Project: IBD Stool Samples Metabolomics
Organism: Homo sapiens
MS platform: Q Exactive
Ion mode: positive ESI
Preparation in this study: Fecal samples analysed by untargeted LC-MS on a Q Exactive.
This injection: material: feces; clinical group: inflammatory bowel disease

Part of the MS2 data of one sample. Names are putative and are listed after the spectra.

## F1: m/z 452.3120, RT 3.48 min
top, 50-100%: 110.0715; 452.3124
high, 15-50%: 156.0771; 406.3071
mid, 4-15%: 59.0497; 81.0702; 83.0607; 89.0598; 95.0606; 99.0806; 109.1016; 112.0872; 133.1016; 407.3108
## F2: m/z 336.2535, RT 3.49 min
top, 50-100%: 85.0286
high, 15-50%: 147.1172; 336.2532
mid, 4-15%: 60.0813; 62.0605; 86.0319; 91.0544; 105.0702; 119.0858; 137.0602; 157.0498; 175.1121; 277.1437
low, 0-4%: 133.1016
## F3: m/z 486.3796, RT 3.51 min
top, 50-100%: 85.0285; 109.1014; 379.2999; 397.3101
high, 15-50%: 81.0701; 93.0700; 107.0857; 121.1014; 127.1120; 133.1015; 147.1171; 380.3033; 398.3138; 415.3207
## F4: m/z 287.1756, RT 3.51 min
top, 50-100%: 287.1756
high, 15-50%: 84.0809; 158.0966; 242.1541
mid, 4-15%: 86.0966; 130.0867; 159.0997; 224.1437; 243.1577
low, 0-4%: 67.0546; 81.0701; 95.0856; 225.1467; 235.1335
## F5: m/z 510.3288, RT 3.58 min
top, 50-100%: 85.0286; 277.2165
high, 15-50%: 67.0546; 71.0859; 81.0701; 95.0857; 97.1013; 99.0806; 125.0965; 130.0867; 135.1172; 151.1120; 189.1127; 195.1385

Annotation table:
F1 (452.3120): Ion C24H42N3O5+, likely [M+H]+ of C24H41N3O5; structure open. (p = 0.86).
Possible structures for C24H41N3O5 [M+H]+ (probability): 12% O=C(O)CCCCCCCCCCCCCCCCC(=O)NC(Cc1cnc[nH]1)C(=O)O (in silico); 4% O=C(CCCCCCCC1OC1CCCCCCCCO)NC(Cc1cnc[nH]1)C(=O)O (in silico); 84% none of these
Fragment ions: 452.3124 C24H42N3O5+ precursor; 406.3071 C23H40N3O3+ (loss of CH2O2); 156.0771 C6H10N3O2+; 133.1016 C10H13+; 112.0872 C5H10N3+; 110.0715 C5H8N3+; 109.1016 C8H13+; 99.0806 C6H11O+; 95.0606 C5H7N2+; 83.0607 C4H7N2+; 81.0702 C6H9+; 59.0497 C3H7O+
F2 (336.2535): The ion is C20H34NO3+.
Fragment ions: 336.2532 C20H34NO3+ precursor; 175.1121 C12H15O+ (loss of C8H19NO2); 147.1172 C11H15+ (loss of C9H19NO3); 137.0602 C8H9O2+ (loss of C12H25NO); 119.0858 C9H11+; 105.0702 C8H9+; 91.0544 C7H7+; 85.0286 C4H5O2+; 62.0605 C2H8NO+; 60.0813 C3H10N+
F3 (486.3796): acylcarnitine; CAR 20:1;O2; C27H51NO6; [M+H]+.
Fragment ions: 415.3207 C27H43O3+ (loss of H9NO3); 397.3101 C27H41O2+ (loss of H11NO4); 147.1171 C11H15+; 133.1015 C10H13+; 127.1120 C8H15O+; 121.1014 C9H13+; 109.1014 C8H13+; 107.0857 C8H11+; 93.0700 C7H9+; 85.0285 C4H5O2+; 81.0701 C6H9+
F4 (287.1756): Ion formula probably C17H23N2O2+. (p = 0.53).
Fragment ions: 287.1756 C17H23N2O2+ precursor; 242.1541 C16H20NO+ (loss of CH3NO); 224.1437 C16H18N+ (loss of CH5NO2); 158.0966 C11H12N+ (loss of C6H11NO2); 130.0867 C6H12NO2+ (loss of C11H11N); 95.0856 C7H11+ (loss of C10H12N2O2); 86.0966 C5H12N+; 84.0809 C5H10N+; 81.0701 C6H9+; 67.0546 C5H7+
F5 (510.3288): The ion is C24H48NO10+.
Fragment ions: 277.2165 C18H29O2+; 195.1385 C12H19O2+; 189.1127 C9H17O4+; 151.1120 C10H15O+; 135.1172 C10H15+; 125.0965 C8H13O+; 99.0806 C6H11O+; 97.1013 C7H13+; 95.0857 C7H11+; 85.0286 C4H5O2+; 81.0701 C6H9+; 71.0859 C5H11+; 67.0546 C5H7+
